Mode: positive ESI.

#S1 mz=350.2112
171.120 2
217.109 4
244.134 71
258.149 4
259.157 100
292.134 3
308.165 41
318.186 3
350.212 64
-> C23H28NO2+; most likely C23H27NO2 as [M+H]+. No structure assigned. (p = 0.73). Observed at 1055 s.
Peak formulas, by exact mass: 244.134 C15H18NO2+ (loss of C8H10); 258.149 C16H20NO2+ (loss of C7H8); 259.157 C16H21NO2+•; 308.165 C20H22NO2+ (loss of C3H6); 350.212 C23H28NO2+ precursor

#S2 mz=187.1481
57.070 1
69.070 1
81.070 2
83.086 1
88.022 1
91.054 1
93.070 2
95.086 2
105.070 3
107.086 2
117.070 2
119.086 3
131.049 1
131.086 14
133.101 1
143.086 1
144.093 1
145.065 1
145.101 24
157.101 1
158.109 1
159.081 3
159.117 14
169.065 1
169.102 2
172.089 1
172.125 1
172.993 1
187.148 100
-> Ion formula C14H19+; adduct and structure open. (p = 1.00). Observed at 1065 s.
Peak formulas, by exact mass: 81.070 C6H9+ (loss of C8H10); 93.070 C7H9+ (loss of C7H10); 95.086 C7H11+ (loss of C7H8); 105.070 C8H9+ (loss of C6H10); 107.086 C8H11+ (loss of C6H8); 117.070 C9H9+ (loss of C5H10); 119.086 C9H11+ (loss of C5H8); 131.086 C10H11+ (loss of C4H8); 143.086 C11H11+ (loss of C3H8); 145.101 C11H13+ (loss of C3H6); 159.117 C12H15+ (loss of C2H4); 187.148 C14H19+ precursor

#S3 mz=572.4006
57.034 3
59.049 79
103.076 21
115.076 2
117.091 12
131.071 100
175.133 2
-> C27H58NO11+; most likely C27H54O11 as [M+NH4]+. No structure assigned. (p = 0.99). Observed at 1075 s.
Chance of each structure for C27H54O11 [M+NH4]+: CC(O)COC(C)COC(C)COC(C)COC(C)COC(C)COC(C)COC(C)COC(C)C(=O)O (in silico): 0.10; CC(O)COC(C)COC(C)COC(C)C(=O)OC(C)COC(C)COC(C)COC(C)COC(C)CO: 0.08; CC(O)COC(C)COC(C)COC(C)COC(C)COC(C)COC(C)COC(C)COCCC(=O)O: 0.07; none of these: 0.75
Peak formulas, by exact mass: 59.049 C3H7O+; 103.076 C5H11O2+; 117.091 C6H13O2+; 131.071 C6H11O3+

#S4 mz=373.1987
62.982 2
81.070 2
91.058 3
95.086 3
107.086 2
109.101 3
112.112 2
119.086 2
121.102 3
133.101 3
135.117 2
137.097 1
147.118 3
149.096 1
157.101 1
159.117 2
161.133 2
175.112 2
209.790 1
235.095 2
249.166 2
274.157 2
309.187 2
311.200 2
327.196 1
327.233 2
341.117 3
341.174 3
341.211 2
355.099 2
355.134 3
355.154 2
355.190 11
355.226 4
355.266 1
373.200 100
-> Ion formula C20H30NaO5+; adduct and structure open. (p = 0.92). Observed at 1084 s.
Chance of each structure for C20H30O5 [M+Na]+: Andrographolide, C=C1CCC2C(C)(CO)C(O)CCC2(C)C1CC=C1C(=O)OCC1O: 0.23; none of these: 0.77
Peak formulas, by exact mass: 81.070 C6H9+; 95.086 C7H11+; 107.086 C8H11+; 109.101 C8H13+; 119.086 C9H11+; 121.102 C9H13+; 133.101 C10H13+; 135.117 C10H15+; 137.097 C9H13O+; 147.118 C11H15+; 149.096 C10H13O+; 157.101 C12H13+; 159.117 C12H15+; 161.133 C12H17+; 175.112 C12H15O+ (loss of C8H15NaO4); 235.095 C11H16NaO4+ (loss of C9H14O); 274.157 C17H22O3+•; 311.200 C19H28NaO2+ (loss of CH2O3); 341.174 C19H26NaO4+ (loss of CH4O); 355.190 C20H28NaO4+ (loss of H2O); 373.200 C20H30NaO5+ precursor

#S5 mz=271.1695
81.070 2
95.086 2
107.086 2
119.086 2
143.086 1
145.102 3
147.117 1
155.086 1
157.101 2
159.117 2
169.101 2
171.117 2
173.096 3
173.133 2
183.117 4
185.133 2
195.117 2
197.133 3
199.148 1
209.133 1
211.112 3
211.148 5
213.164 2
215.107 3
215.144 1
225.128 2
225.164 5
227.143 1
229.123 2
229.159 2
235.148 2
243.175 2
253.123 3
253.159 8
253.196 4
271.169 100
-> Ion formula C18H23O2+; adduct and structure open. (p = 0.99). Observed at 1088 s.
Peak formulas, by exact mass: 81.070 C6H9+ (loss of C12H14O2); 95.086 C7H11+ (loss of C11H12O2); 107.086 C8H11+ (loss of C10H12O2); 119.086 C9H11+ (loss of C9H12O2); 143.086 C11H11+ (loss of C7H12O2); 145.102 C11H13+ (loss of C7H10O2); 147.117 C11H15+ (loss of C7H8O2); 155.086 C12H11+ (loss of C6H12O2); 157.101 C12H13+ (loss of C6H10O2); 159.117 C12H15+ (loss of C6H8O2); 169.101 C13H13+ (loss of C5H10O2); 171.117 C13H15+ (loss of C5H8O2); 173.096 C12H13O+ (loss of C6H10O); 173.133 C13H17+ (loss of C5H6O2); 183.117 C14H15+ (loss of C4H8O2); 185.133 C14H17+ (loss of C4H6O2); 195.117 C15H15+ (loss of C3H8O2); 197.133 C15H17+ (loss of C3H6O2); 199.148 C15H19+ (loss of C3H4O2); 209.133 C16H17+ (loss of C2H6O2); 211.112 C15H15O+ (loss of C3H8O); 211.148 C16H19+ (loss of C2H4O2); 213.164 C16H21+ (loss of C2H2O2); 215.107 C14H15O2+ (loss of C4H8); 215.144 C15H19O+ (loss of C3H4O); 225.128 C16H17O+ (loss of C2H6O); 225.164 C17H21+ (loss of CH2O2); 227.143 C16H19O+ (loss of C2H4O); 229.123 C15H17O2+ (loss of C3H6); 229.159 C16H21O+ (loss of C2H2O); 235.148 C18H19+ (loss of 2 H2O); 243.175 C17H23O+ (loss of CO); 253.159 C18H21O+ (loss of H2O); 271.169 C18H23O2+ precursor

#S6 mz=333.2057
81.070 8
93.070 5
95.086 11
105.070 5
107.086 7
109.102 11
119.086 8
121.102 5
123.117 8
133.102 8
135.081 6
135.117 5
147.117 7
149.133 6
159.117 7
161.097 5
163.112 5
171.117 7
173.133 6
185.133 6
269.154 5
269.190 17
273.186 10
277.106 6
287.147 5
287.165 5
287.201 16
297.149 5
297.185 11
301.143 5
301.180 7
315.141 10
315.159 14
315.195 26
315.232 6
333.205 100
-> Ion formula C20H29O4+; adduct and structure open. (p = 0.99). Observed at 1055 s.
Peak formulas, by exact mass: 81.070 C6H9+; 93.070 C7H9+; 95.086 C7H11+; 105.070 C8H9+; 107.086 C8H11+; 109.102 C8H13+; 119.086 C9H11+; 121.102 C9H13+; 123.117 C9H15+; 133.102 C10H13+; 135.081 C9H11O+ (loss of C11H18O3); 135.117 C10H15+ (loss of C10H14O4); 147.117 C11H15+ (loss of C9H14O4); 149.133 C11H17+ (loss of C9H12O4); 159.117 C12H15+ (loss of C8H14O4); 161.097 C11H13O+ (loss of C9H16O3); 163.112 C11H15O+ (loss of C9H14O3); 171.117 C13H15+ (loss of C7H14O4); 173.133 C13H17+ (loss of C7H12O4); 185.133 C14H17+ (loss of C6H12O4); 269.154 C18H21O2+ (loss of C2H8O2); 269.190 C19H25O+ (loss of CH2O2 + H2O); 273.186 C18H25O2+ (loss of C2H4O2); 287.165 C18H23O3+ (loss of C2H6O); 287.201 C19H27O2+ (loss of CH2O2); 297.185 C20H25O2+ (loss of 2 H2O); 301.180 C19H25O3+ (loss of CH4O); 315.195 C20H27O3+ (loss of H2O); 333.205 C20H29O4+ precursor

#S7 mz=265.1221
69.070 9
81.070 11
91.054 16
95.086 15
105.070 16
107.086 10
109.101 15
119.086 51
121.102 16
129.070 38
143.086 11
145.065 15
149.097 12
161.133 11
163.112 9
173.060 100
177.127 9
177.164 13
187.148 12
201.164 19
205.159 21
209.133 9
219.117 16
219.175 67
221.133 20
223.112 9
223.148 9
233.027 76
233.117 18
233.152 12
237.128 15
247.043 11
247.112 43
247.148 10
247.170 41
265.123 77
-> Ion formula C18H17O2+; adduct and structure open. (p = 1.00). Observed at 1087 s.
Peak formulas, by exact mass: 69.070 C5H9+ (loss of C13H8O2); 81.070 C6H9+ (loss of C12H8O2); 91.054 C7H7+ (loss of C11H10O2); 95.086 C7H11+ (loss of C11H6O2); 105.070 C8H9+ (loss of C10H8O2); 107.086 C8H11+ (loss of C10H6O2); 119.086 C9H11+ (loss of C9H6O2); 129.070 C10H9+ (loss of C8H8O2); 143.086 C11H11+ (loss of C7H6O2); 145.065 C10H9O+ (loss of C8H8O); 149.097 C10H13O+ (loss of C8H4O); 173.060 C11H9O2+ (loss of C7H8); 209.133 C16H17+ (loss of C2O2); 219.117 C17H15+ (loss of CH2O2); 221.133 C17H17+ (loss of CO2); 223.112 C16H15O+ (loss of C2H2O); 237.128 C17H17O+ (loss of CO); 247.112 C18H15O+ (loss of H2O); 265.123 C18H17O2+ precursor

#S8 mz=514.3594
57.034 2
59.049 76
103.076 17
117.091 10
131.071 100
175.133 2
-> C24H52NO10+; most likely C24H48O10 as [M+NH4]+. No structure assigned. (p = 0.98). Observed at 1044 s.
Chance of each structure for C24H48O10 [M+NH4]+: CC(O)COC(C)COC(C)COC(C)COC(C)COC(C)COC(C)COC(C)C(=O)O (in silico): 0.16; CC(O)COC(C)COC(C)COC(C)C(=O)OC(C)COC(C)COC(C)COC(C)CO: 0.08; CC(O)COC(C)COC(C)COC(C)COC(C)COC(C)COC(C)COCCC(=O)O: 0.04; none of these: 0.72
Peak formulas, by exact mass: 59.049 C3H7O+; 103.076 C5H11O2+; 117.091 C6H13O2+; 131.071 C6H11O3+

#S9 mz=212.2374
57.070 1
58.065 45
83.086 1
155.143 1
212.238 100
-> Ion formula C14H30N+; adduct and structure open. (p = 1.00). Observed at 1056 s.
Peak formulas, by exact mass: 58.065 C3H8N+ (loss of C11H22); 212.238 C14H30N+ precursor

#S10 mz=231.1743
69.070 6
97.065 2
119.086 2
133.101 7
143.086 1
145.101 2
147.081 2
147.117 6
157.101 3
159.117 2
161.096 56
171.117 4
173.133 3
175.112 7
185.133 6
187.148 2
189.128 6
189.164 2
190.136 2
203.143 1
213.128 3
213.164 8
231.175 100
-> Ion formula C16H23O+; adduct and structure open. (p = 1.00). Observed at 1026 s.
Peak formulas, by exact mass: 69.070 C5H9+ (loss of C11H14O); 133.101 C10H13+ (loss of C6H10O); 147.117 C11H15+ (loss of C5H8O); 157.101 C12H13+ (loss of C4H10O); 161.096 C11H13O+ (loss of C5H10); 171.117 C13H15+ (loss of C3H8O); 173.133 C13H17+ (loss of C3H6O); 175.112 C12H15O+ (loss of C4H8); 185.133 C14H17+ (loss of C2H6O); 189.128 C13H17O+ (loss of C3H6); 213.164 C16H21+ (loss of H2O); 231.175 C16H23O+ precursor

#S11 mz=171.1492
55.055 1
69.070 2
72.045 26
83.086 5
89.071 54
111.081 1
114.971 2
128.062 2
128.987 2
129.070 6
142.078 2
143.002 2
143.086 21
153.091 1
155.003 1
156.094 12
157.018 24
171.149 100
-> C9H19N2O+; most likely C9H18N2O as [M+H]+. No structure assigned. (p = 0.95). Observed at 1023 s.
Chance of each structure for C9H18N2O [M+H]+: 3-Cyclohexyl-1,1-dimethylurea, CN(C)C(=O)NC1CCCCC1: 0.31; none of these: 0.69
Peak formulas, by exact mass: 72.045 C3H6NO+ (loss of C6H13N); 83.086 C6H11+ (loss of C3H8N2O); 89.071 C3H9N2O+ (loss of C6H10); 171.149 C9H19N2O+ precursor

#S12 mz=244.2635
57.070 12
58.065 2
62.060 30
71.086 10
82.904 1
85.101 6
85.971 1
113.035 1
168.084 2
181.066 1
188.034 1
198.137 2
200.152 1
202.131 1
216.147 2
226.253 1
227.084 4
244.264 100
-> C15H34NO+; most likely C15H33NO as [M+H]+. No structure assigned. (p = 0.96). Observed at 1067 s.
Chance of each structure for C15H33NO [M+H]+: 2-(tridecan-2-ylamino)ethanol, CCCCCCCCCCCC(C)NCCO: 0.15; none of these: 0.85
Peak formulas, by exact mass: 57.070 C4H9+ (loss of C11H25NO); 58.065 C3H8N+ (loss of C12H26O); 62.060 C2H8NO+ (loss of C13H26); 71.086 C5H11+ (loss of C10H23NO); 85.101 C6H13+ (loss of C9H21NO); 226.253 C15H32N+ (loss of H2O); 244.264 C15H34NO+ precursor

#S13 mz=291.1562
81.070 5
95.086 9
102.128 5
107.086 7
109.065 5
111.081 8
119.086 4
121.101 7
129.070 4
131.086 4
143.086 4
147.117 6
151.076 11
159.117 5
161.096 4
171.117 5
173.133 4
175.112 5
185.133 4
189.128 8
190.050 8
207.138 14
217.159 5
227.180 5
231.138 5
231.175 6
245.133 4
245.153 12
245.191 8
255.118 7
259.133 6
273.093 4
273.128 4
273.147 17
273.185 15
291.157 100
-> C15H24NaO4+; most likely C15H24O4 as [M+Na]+. No structure assigned. (p = 0.95). Observed at 1031 s.
Peak formulas, by exact mass: 81.070 C6H9+; 95.086 C7H11+ (loss of C8H13NaO4); 107.086 C8H11+ (loss of C7H13NaO4); 109.065 C7H9O+ (loss of C8H15NaO3); 111.081 C7H11O+ (loss of C8H13NaO3); 119.086 C9H11+ (loss of C6H13NaO4); 121.101 C9H13+ (loss of C6H11NaO4); 129.070 C10H9+ (loss of C5H15NaO4); 131.086 C10H11+ (loss of C5H13NaO4); 143.086 C11H11+ (loss of C4H13NaO4); 147.117 C11H15+ (loss of C4H9NaO4); 151.076 C9H11O2+ (loss of C6H13NaO2); 159.117 C12H15+ (loss of C3H9NaO4); 161.096 C11H13O+ (loss of C4H11NaO3); 171.117 C13H15+ (loss of C2H9NaO4); 173.133 C13H17+ (loss of C2H7NaO4); 175.112 C12H15O+ (loss of C3H9NaO3); 185.133 C14H17+ (loss of CH7NaO4); 189.128 C13H17O+ (loss of C2H7NaO3); 207.138 C13H19O2+ (loss of C2H5NaO2); 217.159 C15H21O+ (loss of H3NaO3); 231.138 C15H19O2+ (loss of H5NaO2); 273.147 C15H22NaO3+ (loss of H2O); 291.157 C15H24NaO4+ precursor

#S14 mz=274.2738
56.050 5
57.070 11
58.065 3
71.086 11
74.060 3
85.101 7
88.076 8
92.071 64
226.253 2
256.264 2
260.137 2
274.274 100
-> C16H36NO2+; most likely C16H35NO2 as [M+H]+. No structure assigned. (p = 0.76). Observed at 1068 s.
Peak formulas, by exact mass: 56.050 C3H6N+; 57.070 C4H9+; 58.065 C3H8N+; 71.086 C5H11+; 74.060 C3H8NO+; 85.101 C6H13+ (loss of C10H23NO2); 88.076 C4H10NO+ (loss of C12H26O); 92.071 C3H10NO2+ (loss of C13H26); 274.274 C16H36NO2+ precursor

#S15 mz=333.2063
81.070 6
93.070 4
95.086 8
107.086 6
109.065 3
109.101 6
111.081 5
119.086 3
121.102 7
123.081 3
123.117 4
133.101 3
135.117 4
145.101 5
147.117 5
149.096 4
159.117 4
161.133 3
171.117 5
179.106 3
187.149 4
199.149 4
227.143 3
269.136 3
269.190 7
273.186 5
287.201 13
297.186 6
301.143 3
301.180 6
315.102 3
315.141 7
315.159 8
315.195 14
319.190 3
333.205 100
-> Ion formula C20H29O4+; adduct and structure open. (p = 1.00). Observed at 1077 s.
Peak formulas, by exact mass: 81.070 C6H9+; 93.070 C7H9+; 95.086 C7H11+; 107.086 C8H11+; 109.065 C7H9O+; 109.101 C8H13+; 111.081 C7H11O+; 119.086 C9H11+; 121.102 C9H13+; 123.081 C8H11O+; 123.117 C9H15+; 133.101 C10H13+; 135.117 C10H15+ (loss of C10H14O4); 145.101 C11H13+ (loss of C9H16O4); 147.117 C11H15+ (loss of C9H14O4); 149.096 C10H13O+ (loss of C10H16O3); 159.117 C12H15+ (loss of C8H14O4); 161.133 C12H17+ (loss of C8H12O4); 171.117 C13H15+ (loss of C7H14O4); 179.106 C11H15O2+ (loss of C9H14O2); 187.149 C14H19+ (loss of C6H10O4); 199.149 C15H19+ (loss of C5H10O4); 227.143 C16H19O+ (loss of C4H10O3); 269.190 C19H25O+ (loss of CH2O2 + H2O); 273.186 C18H25O2+ (loss of C2H4O2); 287.201 C19H27O2+ (loss of CH2O2); 297.186 C20H25O2+ (loss of 2 H2O); 301.180 C19H25O3+ (loss of CH4O); 315.195 C20H27O3+ (loss of H2O); 319.190 C19H27O4+ (loss of CH2); 333.205 C20H29O4+ precursor

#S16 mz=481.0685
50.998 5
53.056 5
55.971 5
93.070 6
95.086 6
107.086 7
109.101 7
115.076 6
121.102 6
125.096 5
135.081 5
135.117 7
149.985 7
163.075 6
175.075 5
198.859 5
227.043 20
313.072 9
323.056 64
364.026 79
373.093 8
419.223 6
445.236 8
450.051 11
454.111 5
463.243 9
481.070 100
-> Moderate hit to fluoxastrobin, CON=C(C1=NOCCO1)c1ccccc1Oc1ncnc(Oc2ccccc2Cl)c1F; C21H16ClFN4O5 as [M+Na]+. The formula is firmer than the structure. Observed at 1062 s.
Peak formulas, by exact mass: 450.051 C20H13ClFN4NaO4+•; 481.070 C21H16ClFN4NaO5+ precursor

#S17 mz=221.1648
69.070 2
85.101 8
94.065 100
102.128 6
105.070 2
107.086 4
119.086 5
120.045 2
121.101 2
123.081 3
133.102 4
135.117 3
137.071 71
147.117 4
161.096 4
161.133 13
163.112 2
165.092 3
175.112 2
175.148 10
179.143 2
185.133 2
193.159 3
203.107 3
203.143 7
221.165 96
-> C13H21N2O+; most likely C13H20N2O as [M+H]+. No structure assigned. Likely class: Benzene and substituted derivatives. (p = 1.00). Observed at 1040 s.
Peak formulas, by exact mass: 85.101 C6H13+ (loss of C7H8N2O); 94.065 C6H8N+ (loss of C7H13NO); 102.128 C6H16N+ (loss of C7H5NO); 119.086 C9H11+ (loss of C4H10N2O); 133.102 C10H13+ (loss of C3H8N2O); 137.071 C7H9N2O+ (loss of C6H12); 161.133 C12H17+ (loss of CH4N2O); 221.165 C13H21N2O+ precursor

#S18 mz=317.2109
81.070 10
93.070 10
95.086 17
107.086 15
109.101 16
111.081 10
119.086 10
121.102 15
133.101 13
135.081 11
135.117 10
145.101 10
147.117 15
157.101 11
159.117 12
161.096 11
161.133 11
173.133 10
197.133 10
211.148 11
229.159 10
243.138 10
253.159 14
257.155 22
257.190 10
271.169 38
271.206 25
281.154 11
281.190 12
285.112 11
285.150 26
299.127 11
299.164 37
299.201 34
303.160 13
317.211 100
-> Ion formula C20H29O3+; adduct and structure open. (p = 0.99). Observed at 1030 s.
Chance of each structure for C20H28O3 [M+H]+: CC1=CCCC2(C)OC2CCC(C)=CC2OC(=O)C(C)=C2CC1: 0.22; CC1=CC2OC(=O)C(C)=C2CCC2(C)CCC=C(C)C(CC1)O2: 0.03; none of these: 0.75
Peak formulas, by exact mass: 81.070 C6H9+; 93.070 C7H9+; 95.086 C7H11+; 107.086 C8H11+; 109.101 C8H13+; 111.081 C7H11O+; 119.086 C9H11+ (loss of C11H18O3); 121.102 C9H13+ (loss of C11H16O3); 133.101 C10H13+ (loss of C10H16O3); 135.081 C9H11O+ (loss of C11H18O2); 135.117 C10H15+ (loss of C10H14O3); 145.101 C11H13+ (loss of C9H16O3); 147.117 C11H15+ (loss of C9H14O3); 157.101 C12H13+ (loss of C8H16O3); 159.117 C12H15+ (loss of C8H14O3); 161.096 C11H13O+ (loss of C9H16O2); 161.133 C12H17+ (loss of C8H12O3); 173.133 C13H17+ (loss of C7H12O3); 197.133 C15H17+ (loss of C5H12O3); 211.148 C16H19+ (loss of C4H10O3); 229.159 C16H21O+ (loss of C4H8O2); 243.138 C16H19O2+ (loss of C4H10O); 253.159 C18H21O+ (loss of C2H8O2); 257.155 C17H21O2+ (loss of C3H8O); 257.190 C18H25O+ (loss of C2H4O2); 271.169 C18H23O2+ (loss of C2H6O); 271.206 C19H27O+ (loss of CH2O2); 281.190 C20H25O+ (loss of 2 H2O); 299.201 C20H27O2+ (loss of H2O); 317.211 C20H29O3+ precursor

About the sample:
Acquired on: Q Exactive HF
Material: river surface water
Method: LC-HRMS Q Exactive HF, positive mode
Setting: river, Luxembourg monitoring
Extract: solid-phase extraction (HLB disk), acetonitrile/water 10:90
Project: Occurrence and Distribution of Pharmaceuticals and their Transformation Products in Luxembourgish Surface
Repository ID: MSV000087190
